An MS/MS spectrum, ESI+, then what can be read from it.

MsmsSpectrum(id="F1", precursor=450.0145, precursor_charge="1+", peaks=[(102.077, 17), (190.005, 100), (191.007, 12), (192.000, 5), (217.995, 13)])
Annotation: Formula only (level 4): ion C16H11BrF2N7O2+; adduct uncertain. Retention 4.3 min.

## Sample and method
Instrument: maXis
Preparation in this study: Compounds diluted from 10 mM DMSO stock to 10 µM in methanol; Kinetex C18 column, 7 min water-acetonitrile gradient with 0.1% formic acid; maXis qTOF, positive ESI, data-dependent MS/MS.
Material: natural product library compound MLS001075556
Run type: standard
Method: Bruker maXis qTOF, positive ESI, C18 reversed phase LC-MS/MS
Project: NIH Natural Products Library
